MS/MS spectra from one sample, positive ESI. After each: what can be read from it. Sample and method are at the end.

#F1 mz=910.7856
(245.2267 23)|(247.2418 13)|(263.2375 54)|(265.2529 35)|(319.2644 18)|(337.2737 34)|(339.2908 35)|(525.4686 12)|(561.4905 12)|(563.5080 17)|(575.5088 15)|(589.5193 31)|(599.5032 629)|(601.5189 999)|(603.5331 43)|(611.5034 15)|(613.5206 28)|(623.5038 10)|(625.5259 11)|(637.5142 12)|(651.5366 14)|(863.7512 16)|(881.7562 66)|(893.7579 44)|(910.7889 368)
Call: Level 3: TG 55:6 | C58H100O6 | [M+NH4]+. Eluted at 10.2 min.
Peak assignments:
  263.2375 C18H31O+
  599.5032 C39H67O4+
  601.5189 C39H69O4+
  603.5331 C39H71O4+
  881.7562 C57H101O6+ (CH3N lost)
  893.7579 C58H101O6+ (NH3 lost)
  910.7889 precursor

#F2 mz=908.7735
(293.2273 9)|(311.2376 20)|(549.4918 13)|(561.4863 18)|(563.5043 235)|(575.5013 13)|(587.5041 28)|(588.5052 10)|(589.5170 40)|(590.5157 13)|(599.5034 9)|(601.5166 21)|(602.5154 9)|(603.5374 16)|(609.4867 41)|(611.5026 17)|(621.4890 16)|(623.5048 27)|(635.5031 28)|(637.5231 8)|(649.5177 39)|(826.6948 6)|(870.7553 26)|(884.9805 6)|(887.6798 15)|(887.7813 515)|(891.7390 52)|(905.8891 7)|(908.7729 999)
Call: Level 3: TG 55:7 | C58H98O6 | [M+NH4]+. Eluted at 10.1 min.
Peak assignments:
  563.5043 C36H67O4+
  587.5041 C38H67O4+
  589.5170 C38H69O4+
  609.4867 C40H65O4+
  623.5048 C41H67O4+
  635.5031 C42H67O4+
  649.5177 C43H69O4+
  870.7553 C55H100NO6+ (C3H2 lost)
  908.7729 precursor

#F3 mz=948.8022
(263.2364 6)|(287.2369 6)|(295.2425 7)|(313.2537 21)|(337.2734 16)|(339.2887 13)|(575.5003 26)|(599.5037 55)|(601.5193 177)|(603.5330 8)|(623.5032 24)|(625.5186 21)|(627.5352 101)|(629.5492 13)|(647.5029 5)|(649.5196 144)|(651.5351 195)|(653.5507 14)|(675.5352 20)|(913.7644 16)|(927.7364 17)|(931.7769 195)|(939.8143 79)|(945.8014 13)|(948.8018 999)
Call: [M+NH4]+ of TG 58:8, C61H102O6 (rule-based lipid annotation). Eluted at 10.2 min.
Peak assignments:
  313.2537 C22H33O+
  337.2734 C21H37O3+
  339.2887 C21H39O3+
  599.5037 C39H67O4+
  601.5193 C39H69O4+
  603.5330 C39H71O4+
  623.5032 C41H67O4+
  625.5186 C41H69O4+
  627.5352 C41H71O4+
  629.5492 C41H73O4+
  649.5196 C43H69O4+
  651.5351 C43H71O4+
  653.5507 C43H73O4+
  675.5352 C45H71O4+
  913.7644 C61H101O5+ (H2O + NH3 lost)
  931.7769 C61H103O6+ (NH3 lost)
  948.8018 precursor

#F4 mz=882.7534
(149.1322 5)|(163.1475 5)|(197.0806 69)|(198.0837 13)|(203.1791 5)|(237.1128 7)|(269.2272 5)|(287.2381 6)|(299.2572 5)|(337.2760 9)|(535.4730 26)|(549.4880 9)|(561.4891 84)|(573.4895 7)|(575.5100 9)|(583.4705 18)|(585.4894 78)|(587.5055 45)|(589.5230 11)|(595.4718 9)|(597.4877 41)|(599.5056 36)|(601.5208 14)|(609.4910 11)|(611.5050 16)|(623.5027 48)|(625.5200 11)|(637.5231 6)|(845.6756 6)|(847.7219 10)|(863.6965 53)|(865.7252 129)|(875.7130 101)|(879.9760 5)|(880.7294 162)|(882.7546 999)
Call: Level 3: TG 53:6 | C56H96O6 | [M+NH4]+. Eluted at 9.9 min.
Peak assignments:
  197.0806 C10H13O4+
  237.1128 C13H17O4+
  337.2760 C21H37O3+
  535.4730 C34H63O4+
  549.4880 C35H65O4+
  561.4891 C36H65O4+
  573.4895 C37H65O4+
  583.4705 C38H63O4+
  585.4894 C38H65O4+
  587.5055 C38H67O4+
  595.4718 C39H63O4+
  597.4877 C39H65O4+
  599.5056 C39H67O4+
  601.5208 C39H69O4+
  609.4910 C40H65O4+
  611.5050 C40H67O4+
  623.5027 C41H67O4+
  625.5200 C41H69O4+
  847.7219 C56H95O5+ (H2O + NH3 lost)
  865.7252 C56H97O6+ (NH3 lost)
  882.7546 precursor

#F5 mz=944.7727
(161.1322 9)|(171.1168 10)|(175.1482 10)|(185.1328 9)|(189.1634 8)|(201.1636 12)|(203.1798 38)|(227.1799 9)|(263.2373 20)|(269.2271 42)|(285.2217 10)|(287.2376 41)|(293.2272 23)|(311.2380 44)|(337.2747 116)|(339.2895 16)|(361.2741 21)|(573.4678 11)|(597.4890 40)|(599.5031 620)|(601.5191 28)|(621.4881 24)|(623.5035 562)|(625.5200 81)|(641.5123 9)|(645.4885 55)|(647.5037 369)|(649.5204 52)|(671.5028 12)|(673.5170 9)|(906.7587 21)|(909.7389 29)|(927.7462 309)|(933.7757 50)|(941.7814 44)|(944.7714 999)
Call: Lipid: TG 58:10 (C61H98O6, [M+NH4]+). Eluted at 9.9 min.
Peak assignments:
  203.1798 C15H23+
  269.2271 C20H29+
  287.2376 C20H31O+
  311.2380 C22H31O+
  337.2747 C21H37O3+
  597.4890 C39H65O4+
  599.5031 C39H67O4+
  601.5191 C39H69O4+
  623.5035 C41H67O4+
  625.5200 C41H69O4+
  645.4885 C43H65O4+
  647.5037 C43H67O4+
  649.5204 C43H69O4+
  909.7389 C61H97O5+ (H2O + NH3 lost)
  927.7462 C61H99O6+ (NH3 lost)
  944.7714 precursor

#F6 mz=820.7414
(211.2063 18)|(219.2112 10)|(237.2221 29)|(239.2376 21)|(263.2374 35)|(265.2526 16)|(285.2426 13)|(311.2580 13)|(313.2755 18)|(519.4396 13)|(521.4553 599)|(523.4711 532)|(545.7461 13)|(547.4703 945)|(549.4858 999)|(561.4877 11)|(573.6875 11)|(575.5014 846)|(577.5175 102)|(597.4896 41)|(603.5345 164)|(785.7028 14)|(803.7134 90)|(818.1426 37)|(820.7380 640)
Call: Level 3: TG 48:2 | C51H94O6 | [M+NH4]+. Eluted at 10.0 min.
Peak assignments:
  521.4553 C33H61O4+
  523.4711 C33H63O4+
  547.4703 C35H63O4+
  549.4858 C35H65O4+
  575.5014 C37H67O4+
  577.5175 C37H69O4+
  603.5345 C39H71O4+
  803.7134 C51H95O6+ (NH3 lost)
  820.7380 precursor

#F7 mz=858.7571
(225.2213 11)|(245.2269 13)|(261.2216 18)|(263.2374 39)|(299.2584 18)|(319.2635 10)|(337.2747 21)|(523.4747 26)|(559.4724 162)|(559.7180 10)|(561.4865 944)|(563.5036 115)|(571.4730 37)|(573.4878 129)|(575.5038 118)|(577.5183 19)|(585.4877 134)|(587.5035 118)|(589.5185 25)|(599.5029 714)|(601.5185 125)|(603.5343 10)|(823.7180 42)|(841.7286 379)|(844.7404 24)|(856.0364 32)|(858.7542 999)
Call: [M+NH4]+ of TG 51:4, C54H96O6 (rule-based lipid annotation). Eluted at 10.0 min.
Peak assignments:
  263.2374 C18H31O+
  559.4724 C36H63O4+
  561.4865 C36H65O4+
  563.5036 C36H67O4+
  573.4878 C37H65O4+
  575.5038 C37H67O4+
  585.4877 C38H65O4+
  587.5035 C38H67O4+
  599.5029 C39H67O4+
  601.5185 C39H69O4+
  823.7180 C54H95O5+ (H2O + NH3 lost)
  841.7286 C54H97O6+ (NH3 lost)
  858.7542 precursor

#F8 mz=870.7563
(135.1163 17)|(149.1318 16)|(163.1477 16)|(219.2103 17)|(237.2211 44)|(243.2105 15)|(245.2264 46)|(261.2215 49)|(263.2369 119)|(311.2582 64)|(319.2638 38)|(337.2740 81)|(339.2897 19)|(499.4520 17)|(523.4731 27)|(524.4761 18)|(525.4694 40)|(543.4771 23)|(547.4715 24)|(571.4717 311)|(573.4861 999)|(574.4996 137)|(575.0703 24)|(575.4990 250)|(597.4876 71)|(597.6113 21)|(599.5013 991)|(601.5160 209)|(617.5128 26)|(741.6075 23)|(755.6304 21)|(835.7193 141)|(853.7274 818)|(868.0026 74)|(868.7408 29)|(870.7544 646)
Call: Lipid: TG 52:5 (C55H96O6, [M+NH4]+). Eluted at 9.9 min.
Peak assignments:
  237.2211 C16H29O+
  245.2264 C18H29+
  261.2215 C18H29O+
  263.2369 C18H31O+
  311.2582 C19H35O3+
  337.2740 C21H37O3+
  571.4717 C37H63O4+
  573.4861 C37H65O4+
  574.4996 C37H66O4+•
  597.4876 C39H65O4+
  599.5013 C39H67O4+
  835.7193 C55H95O5+ (H2O + NH3 lost)
  853.7274 C55H97O6+ (NH3 lost)
  870.7544 precursor

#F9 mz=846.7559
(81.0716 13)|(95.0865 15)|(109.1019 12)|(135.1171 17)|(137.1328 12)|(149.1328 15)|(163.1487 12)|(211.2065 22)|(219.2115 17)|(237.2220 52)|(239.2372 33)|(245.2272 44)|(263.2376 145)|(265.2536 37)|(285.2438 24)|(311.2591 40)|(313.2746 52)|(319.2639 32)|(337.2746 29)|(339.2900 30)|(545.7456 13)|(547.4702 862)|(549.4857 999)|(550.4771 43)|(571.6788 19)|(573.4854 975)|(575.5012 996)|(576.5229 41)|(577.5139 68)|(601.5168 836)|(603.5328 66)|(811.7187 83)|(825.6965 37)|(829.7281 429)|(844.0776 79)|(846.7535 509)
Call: Lipid: TG 50:3 (C53H96O6, [M+NH4]+). Eluted at 10.1 min.
Peak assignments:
  237.2220 C16H29O+
  245.2272 C18H29+
  263.2376 C18H31O+
  313.2746 C19H37O3+
  547.4702 C35H63O4+
  549.4857 C35H65O4+
  575.5012 C37H67O4+
  576.5229 C33H70NO6+
  601.5168 C39H69O4+
  603.5328 C39H71O4+
  811.7187 C53H95O5+ (H2O + NH3 lost)
  829.7281 C53H97O6+ (NH3 lost)
  846.7535 precursor

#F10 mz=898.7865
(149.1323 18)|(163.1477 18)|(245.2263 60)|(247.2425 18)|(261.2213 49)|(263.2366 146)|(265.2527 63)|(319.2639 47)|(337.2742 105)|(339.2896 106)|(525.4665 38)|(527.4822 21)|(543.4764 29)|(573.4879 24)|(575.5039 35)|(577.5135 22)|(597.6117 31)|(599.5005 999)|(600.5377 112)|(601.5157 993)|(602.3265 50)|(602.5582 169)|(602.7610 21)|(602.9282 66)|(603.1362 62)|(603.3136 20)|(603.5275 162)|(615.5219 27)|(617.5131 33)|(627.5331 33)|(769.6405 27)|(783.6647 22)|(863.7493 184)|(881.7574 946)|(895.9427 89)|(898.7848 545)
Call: Level 3: TG 54:5 | C57H100O6 | [M+NH4]+. Eluted at 10.2 min.
Peak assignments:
  245.2263 C18H29+
  261.2213 C18H29O+
  263.2366 C18H31O+
  265.2527 C18H33O+
  319.2639 C21H35O2+
  337.2742 C21H37O3+
  339.2896 C21H39O3+
  600.5377 C39H70NO3+
  863.7493 C57H99O5+ (H2O + NH3 lost)
  881.7574 C57H101O6+ (NH3 lost)
  898.7848 precursor

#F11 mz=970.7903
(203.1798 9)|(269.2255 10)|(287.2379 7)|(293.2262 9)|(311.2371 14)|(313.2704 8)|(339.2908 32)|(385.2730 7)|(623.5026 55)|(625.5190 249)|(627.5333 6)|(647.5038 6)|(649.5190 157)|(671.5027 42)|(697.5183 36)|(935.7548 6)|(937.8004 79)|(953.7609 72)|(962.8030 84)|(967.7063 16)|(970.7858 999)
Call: Lipid: TG 60:11 (C63H100O6, [M+NH4]+). Eluted at 10.0 min.
Peak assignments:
  311.2371 C22H31O+
  339.2908 C21H39O3+
  623.5026 C41H67O4+
  625.5190 C41H69O4+
  649.5190 C43H69O4+
  671.5027 C45H67O4+
  697.5183 C47H69O4+
  953.7609 C63H101O6+ (NH3 lost)
  970.7858 precursor

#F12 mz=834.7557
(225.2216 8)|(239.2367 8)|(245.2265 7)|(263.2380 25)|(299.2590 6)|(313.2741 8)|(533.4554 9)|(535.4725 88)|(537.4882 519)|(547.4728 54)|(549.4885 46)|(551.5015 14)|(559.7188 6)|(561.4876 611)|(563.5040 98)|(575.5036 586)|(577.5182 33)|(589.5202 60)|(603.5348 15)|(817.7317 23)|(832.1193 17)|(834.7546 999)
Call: triacylglycerol; TG 49:2; C52H96O6; [M+NH4]+. Eluted at 10.2 min.
Peak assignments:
  263.2380 C18H31O+
  535.4725 C34H63O4+
  537.4882 C34H65O4+
  547.4728 C35H63O4+
  549.4885 C35H65O4+
  561.4876 C36H65O4+
  563.5040 C36H67O4+
  575.5036 C37H67O4+
  577.5182 C37H69O4+
  589.5202 C38H69O4+
  834.7546 precursor

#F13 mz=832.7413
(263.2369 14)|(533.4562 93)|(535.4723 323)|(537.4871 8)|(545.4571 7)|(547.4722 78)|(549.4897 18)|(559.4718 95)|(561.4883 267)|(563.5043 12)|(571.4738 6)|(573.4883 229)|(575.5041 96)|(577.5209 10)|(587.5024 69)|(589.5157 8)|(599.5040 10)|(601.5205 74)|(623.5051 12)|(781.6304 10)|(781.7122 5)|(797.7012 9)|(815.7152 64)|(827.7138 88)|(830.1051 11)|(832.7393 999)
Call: Level 3: TG 49:3 | C52H94O6 | [M+NH4]+. Eluted at 10.0 min.
Peak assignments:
  263.2369 C18H31O+
  533.4562 C34H61O4+
  535.4723 C34H63O4+
  547.4722 C35H63O4+
  549.4897 C35H65O4+
  559.4718 C36H63O4+
  561.4883 C36H65O4+
  573.4883 C37H65O4+
  575.5041 C37H67O4+
  587.5024 C38H67O4+
  601.5205 C39H69O4+
  815.7152 C52H95O6+ (NH3 lost)
  832.7393 precursor

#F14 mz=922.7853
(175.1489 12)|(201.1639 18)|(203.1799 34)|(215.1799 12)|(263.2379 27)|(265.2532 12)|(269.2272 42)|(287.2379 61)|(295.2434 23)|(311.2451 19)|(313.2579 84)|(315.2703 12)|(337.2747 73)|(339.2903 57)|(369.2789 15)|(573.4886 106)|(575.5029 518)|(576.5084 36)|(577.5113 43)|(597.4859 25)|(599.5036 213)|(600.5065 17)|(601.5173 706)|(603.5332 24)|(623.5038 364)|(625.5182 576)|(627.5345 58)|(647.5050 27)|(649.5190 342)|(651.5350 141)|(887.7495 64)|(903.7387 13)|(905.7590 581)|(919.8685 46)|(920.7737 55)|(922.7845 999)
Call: Lipid: TG 56:7 (C59H100O6, [M+NH4]+). Sum composition; the individual chains are not resolved. Eluted at 10.1 min.
Peak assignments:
  203.1799 C15H23+
  269.2272 C20H29+
  287.2379 C20H31O+
  337.2747 C21H37O3+
  339.2903 C21H39O3+
  573.4886 C37H65O4+
  575.5029 C37H67O4+
  599.5036 C39H67O4+
  601.5173 C39H69O4+
  623.5038 C41H67O4+
  625.5182 C41H69O4+
  627.5345 C41H71O4+
  649.5190 C43H69O4+
  651.5350 C43H71O4+
  887.7495 C59H99O5+ (H2O + NH3 lost)
  905.7590 C59H101O6+ (NH3 lost)
  922.7845 precursor

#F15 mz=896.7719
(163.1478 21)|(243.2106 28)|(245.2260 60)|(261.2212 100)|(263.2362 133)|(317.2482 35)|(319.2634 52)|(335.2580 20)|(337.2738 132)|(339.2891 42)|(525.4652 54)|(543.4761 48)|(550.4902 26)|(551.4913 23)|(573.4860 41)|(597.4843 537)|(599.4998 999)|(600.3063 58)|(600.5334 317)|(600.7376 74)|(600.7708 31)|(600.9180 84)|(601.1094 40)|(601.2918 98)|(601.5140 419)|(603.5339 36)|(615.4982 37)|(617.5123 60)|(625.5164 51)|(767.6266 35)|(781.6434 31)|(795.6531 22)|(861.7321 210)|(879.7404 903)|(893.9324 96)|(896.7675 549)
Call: Lipid: TG 54:6 (C57H98O6, [M+NH4]+). Eluted at 10.0 min.
Peak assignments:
  245.2260 C18H29+
  261.2212 C18H29O+
  263.2362 C18H31O+
  319.2634 C21H35O2+
  337.2738 C21H37O3+
  339.2891 C21H39O3+
  525.4652 C36H61O2+
  543.4761 C36H63O3+
  573.4860 C37H65O4+
  617.5123 C39H69O5+
  861.7321 C57H97O5+ (H2O + NH3 lost)
  879.7404 C57H99O6+ (NH3 lost)
  896.7675 precursor

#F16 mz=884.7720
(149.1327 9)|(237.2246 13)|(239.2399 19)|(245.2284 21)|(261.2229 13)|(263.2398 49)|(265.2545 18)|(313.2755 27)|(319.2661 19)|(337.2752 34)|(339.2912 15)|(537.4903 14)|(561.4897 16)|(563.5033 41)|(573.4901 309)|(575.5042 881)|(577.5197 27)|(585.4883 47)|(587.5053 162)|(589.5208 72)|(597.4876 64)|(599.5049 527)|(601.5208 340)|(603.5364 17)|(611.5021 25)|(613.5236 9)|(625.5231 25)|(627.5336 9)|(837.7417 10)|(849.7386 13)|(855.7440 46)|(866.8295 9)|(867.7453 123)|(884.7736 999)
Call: [M+NH4]+ of TG 53:5, C56H98O6 (rule-based lipid annotation). Eluted at 10.1 min.
Peak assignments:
  563.5033 C36H67O4+
  573.4901 C37H65O4+
  575.5042 C37H67O4+
  585.4883 C38H65O4+
  587.5053 C38H67O4+
  589.5208 C38H69O4+
  597.4876 C39H65O4+
  599.5049 C39H67O4+
  601.5208 C39H69O4+
  855.7440 C55H99O6+ (CH3N lost)
  867.7453 C56H99O6+ (NH3 lost)
  884.7736 precursor

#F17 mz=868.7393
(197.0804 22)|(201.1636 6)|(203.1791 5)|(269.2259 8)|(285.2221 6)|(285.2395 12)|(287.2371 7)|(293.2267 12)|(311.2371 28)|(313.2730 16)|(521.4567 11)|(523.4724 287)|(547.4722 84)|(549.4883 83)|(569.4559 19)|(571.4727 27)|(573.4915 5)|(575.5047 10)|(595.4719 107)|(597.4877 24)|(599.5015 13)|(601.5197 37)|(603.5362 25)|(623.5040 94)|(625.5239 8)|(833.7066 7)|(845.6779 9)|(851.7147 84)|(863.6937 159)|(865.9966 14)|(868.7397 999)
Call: Lipid: TG 52:6 (C55H94O6, [M+NH4]+). Eluted at 9.9 min.
Peak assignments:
  197.0804 C10H13O4+
  293.2267 C22H29+
  311.2371 C22H31O+
  313.2730 C19H37O3+
  523.4724 C33H63O4+
  547.4722 C35H63O4+
  549.4883 C35H65O4+
  569.4559 C37H61O4+
  571.4727 C37H63O4+
  595.4719 C39H63O4+
  597.4877 C39H65O4+
  599.5015 C39H67O4+
  601.5197 C39H69O4+
  603.5362 C39H71O4+
  623.5040 C41H67O4+
  851.7147 C55H95O6+ (NH3 lost)
  868.7397 precursor

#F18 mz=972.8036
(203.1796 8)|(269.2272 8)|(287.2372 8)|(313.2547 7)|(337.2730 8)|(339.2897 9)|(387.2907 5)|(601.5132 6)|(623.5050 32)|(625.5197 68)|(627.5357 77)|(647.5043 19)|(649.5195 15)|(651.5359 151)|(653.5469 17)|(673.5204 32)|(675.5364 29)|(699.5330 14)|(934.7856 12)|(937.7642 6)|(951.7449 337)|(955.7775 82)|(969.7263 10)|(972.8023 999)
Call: [M+NH4]+ of TG 60:10, C63H102O6 (rule-based lipid annotation). Eluted at 10.1 min.
Peak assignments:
  623.5050 C41H67O4+
  625.5197 C41H69O4+
  627.5357 C41H71O4+
  647.5043 C43H67O4+
  649.5195 C43H69O4+
  651.5359 C43H71O4+
  673.5204 C45H69O4+
  675.5364 C45H71O4+
  699.5330 C47H71O4+
  955.7775 C63H103O6+ (NH3 lost)
  972.8023 precursor

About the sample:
Sample origin: Rattus norvegicus
Study design: Rats received bilateral rotator cuff tears of the supraspinatus muscle. Muscle lipidomes were profiled at 0, 10, 30 and 60 days after surgery to follow changes over time.
Preparation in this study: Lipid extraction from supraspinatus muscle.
Sample metadata: time: 30 days after surgery; setting: right shoulder; health: rotator cuff tear; material: supraspinatus muscle
Dataset: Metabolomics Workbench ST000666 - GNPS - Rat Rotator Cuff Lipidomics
